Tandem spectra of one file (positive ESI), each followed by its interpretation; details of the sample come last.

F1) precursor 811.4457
m/z 83.050 : 19 C5H7O+ | 85.029 : 100 C4H5O2+ | 95.086 : 23 C7H11+ | 119.086 : 22 C9H11+ | 129.055 : 33 C6H9O3+ | 133.101 : 19 C10H13+ | 145.101 : 30 C11H13+ | 159.117 : 21 C12H15+ | 173.132 : 24 C13H17+ | 187.148 : 73 C14H19+ | 199.148 : 19 C15H19+ | 201.164 : 46 C15H21+ | 203.143 : 52 C14H19O+ | 205.159 : 17 C14H21O+
Result: C42H67O15+; most likely C42H66O15 as [M+H]+. No structure assigned. tR 3.9 min.

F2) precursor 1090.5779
m/z 83.050 : 44 C5H7O+ | 85.029 : 92 C4H5O2+ | 95.086 : 15 C7H11+ | 97.029 : 100 C5H5O2+ | 109.102 : 10 C8H13+ | 111.044 : 49 C6H7O2+ | 115.039 : 43 C5H7O3+ | 129.055 : 37 C6H9O3+ | 147.065 : 12 C6H11O4+ | 169.049 : 12 C8H9O4+ | 191.179 : 12 C14H23+ | 225.076 : 25 C11H13O5+ | 393.352 : 11 | 439.356 : 27
Result: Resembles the [M+NH4]+ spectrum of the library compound (C=C1CCC2(C(=O)OC3OC(CO)C(O)C(O)C3O)CCC3(C)C(=CCC4C5(C)CCC(OC6OC(CO)C(OC7OC(C)C(O)C(O)C7O)C(OC7OCC(O)C(O)C7O)C6O)C(C)(C)C5CCC43C)C2C1, m/z 1060.5687); the precursor differs by +CH2O. Likely C53H84O22, observed as [M+NH4]+. The formula is firmer than the structure. tR 4.1 min.

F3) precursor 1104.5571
m/z 83.050 : 63 C5H7O+ | 85.029 : 100 C4H5O2+ | 97.029 : 66 C5H5O2+ | 107.086 : 30 C8H11+ | 111.044 : 46 C6H7O2+ | 129.055 : 54 C6H9O3+ | 135.117 : 23 C10H15+ | 175.148 : 35 C13H19+ | 187.148 : 51 C14H19+ | 205.158 : 90 C14H21O+ | 259.168 : 26 | 395.296 : 31 C27H39O2+ | 435.325 : 38 C30H43O2+ | 453.335 : 36
Result: C53H86NO23+; most likely C53H82O23 as [M+NH4]+. No structure assigned. tR 3.9 min.

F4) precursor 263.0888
m/z 111.081 : 3 | 159.044 : 1 | 187.040 : 1 | 195.102 : 1 | 199.036 : 62 | 203.034 : 3 | 203.068 : 9 C10H12NaO3+ (C2H4O2 lost) | 213.052 : 13 | 216.992 : 1 | 231.062 : 100 C11H12NaO4+ (CH4O lost) | 237.908 : 1 | 245.078 : 5 C12H14NaO4+ (H2O lost) | 245.118 : 2 | 263.089 : 21 C12H16NaO5+ precursor
Result: The ion is C12H16NaO5+. This ion alone may not settle the call. tR 4.2 min.

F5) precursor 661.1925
m/z 91.055 : 3 | 109.029 : 3 | 117.034 : 4 | 119.049 : 9 C8H7O+ | 145.028 : 28 C9H5O2+ | 147.044 : 100 C9H7O2+ | 149.060 : 1 | 177.054 : 83 C10H9O3+ | 273.075 : 2
Result: The ion is C35H33O13+. tR 4.8 min.

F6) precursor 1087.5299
m/z 83.050 : 59 C5H7O+ | 85.029 : 97 C4H5O2+ | 97.029 : 60 C5H5O2+ | 107.086 : 26 C8H11+ | 111.044 : 45 C6H7O2+ | 129.055 : 43 C6H9O3+ | 147.117 : 27 C11H15+ | 175.148 : 29 C13H19+ | 187.148 : 63 C14H19+ | 201.163 : 27 C15H21+ | 205.158 : 100 C14H21O+ | 395.295 : 28 C27H39O2+ | 435.326 : 29 C30H43O2+ | 453.335 : 27
Result: The ion is C53H83O23+. tR 4.0 min.

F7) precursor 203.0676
m/z 81.070 : 47 C6H9+ (C4H3NaO3 lost) | 91.055 : 15 C7H7+ (C3H5NaO3 lost) | 93.070 : 23 C7H9+ (C3H3NaO3 lost) | 95.086 : 100 C7H11+ (C3HNaO3 lost) | 105.070 : 45 C8H9+ (C2H3NaO3 lost) | 107.086 : 70 C8H11+ (C2HNaO3 lost) | 109.101 : 69 | 119.086 : 56 C9H11+ (CHNaO3 lost) | 121.102 : 31 | 133.101 : 46 | 147.117 : 86 | 161.133 : 28 | 175.148 : 21 | 203.068 : 45 C10H12NaO3+ precursor
Result: The ion is C10H12NaO3+. tR 4.4 min.

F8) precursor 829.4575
m/z 85.029 : 100 C4H5O2+ | 95.086 : 27 C7H11+ | 97.029 : 22 C5H5O2+ | 111.044 : 28 C6H7O2+ | 119.086 : 27 C9H11+ | 129.055 : 39 C6H9O3+ | 133.101 : 27 C10H13+ | 145.101 : 38 C11H13+ | 159.117 : 24 C12H15+ | 173.132 : 49 C13H17+ | 187.148 : 82 C14H19+ | 199.148 : 24 C15H19+ | 201.164 : 48 C15H21+ | 203.143 : 79 C14H19O+
Result: C42H69O16+; most likely C42H68O16 as [M+H]+. No structure assigned. Likely class: Prenol lipids. tR 3.9 min.

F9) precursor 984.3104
m/z 81.034 : 2 | 91.055 : 3 | 97.028 : 2 | 109.029 : 21 C6H5O2+ | 117.034 : 3 | 119.049 : 10 C8H7O+ | 127.039 : 7 C6H7O3+ | 145.028 : 27 C9H5O2+ | 147.044 : 100 C9H7O2+ | 169.049 : 2 | 177.054 : 81 C10H9O3+ | 259.096 : 1 | 273.075 : 2
Result: C47H54NO22+; most likely C47H50O22 as [M+NH4]+. No structure assigned. tR 4.8 min.

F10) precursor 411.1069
m/z 173.023 : 15 | 187.039 : 14 C11H7O3+ | 191.034 : 13 C10H7O4+ | 205.049 : 100 C11H9O4+ | 206.057 : 10 C11H10O4+• | 207.065 : 17 C11H11O4+ | 219.065 : 11 C12H11O4+ (C10H8O4 lost) | 263.070 : 4 C17H11O3+ (C5H8O5 lost) | 291.065 : 7 C18H11O4+ (C4H8O4 lost) | 319.060 : 8 C19H11O5+ (C3H8O3 lost) | 351.086 : 7 C20H15O6+ (C2H4O2 lost) | 379.081 : 10 C21H15O7+ (CH4O lost) | 397.091 : 5 C21H17O8+ (CH2 lost) | 411.107 : 5 C22H19O8+ precursor
Result: Ion formula probably C22H19O8+. tR 4.6 min.

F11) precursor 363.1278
m/z 83.050 : 35 C5H7O+ | 85.029 : 59 C4H5O2+ | 87.045 : 8 C4H7O2+ | 97.029 : 60 C5H5O2+ | 111.044 : 23 C6H7O2+ | 115.039 : 100 C5H7O3+ | 127.039 : 4 | 129.055 : 11 C6H9O3+ | 139.039 : 6 C7H7O3+ | 157.050 : 5 C7H9O4+ | 167.070 : 4 C9H11O3+ (C6H12O7 lost) | 171.065 : 25 C8H11O4+ (C7H12O6 lost) | 175.060 : 13 C7H11O5+ (C8H12O5 lost) | 303.065 : 4
Result: Ion formula probably C15H23O10+. tR 4.0 min.

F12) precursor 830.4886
m/z 85.029 : 100 C4H5O2+ | 97.029 : 34 C5H5O2+ | 109.101 : 28 C8H13+ | 119.086 : 25 C9H11+ | 121.101 : 37 C9H13+ | 127.039 : 36 C6H7O3+ | 133.101 : 33 C10H13+ | 145.049 : 41 | 175.148 : 84 C13H19+ | 187.148 : 36 C14H19+ | 193.159 : 59 C13H21O+ | 201.164 : 69 C15H21+ | 215.179 : 53 C16H23+ | 407.330 : 47 C29H43O+
Result: Level 3: related to the [M+NH4]+ ion of 3-Ara-28-Glc-Bayogenin, CC1(C)CCC2(C(=O)OC3OC(CO)C(O)C(O)C3O)CCC3(C)C(=CCC4C5(C)CC(O)C(OC6OCC(O)C(O)C6O)C(C)(CO)C5CCC43C)C2C1, with +CH2O (+30.0106 Da). Ion C42H72NO15+, neutral C42H68O15. Treat the relationship as a lead only. tR 4.3 min.

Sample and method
Sample origin: Stachytarpheta cayennensis
MS platform: Q Exactive
Latitude and longitude as deposited: 21.62 N, 158.01 W
Extract: methanol-water (4:1)
Material: plant
Method: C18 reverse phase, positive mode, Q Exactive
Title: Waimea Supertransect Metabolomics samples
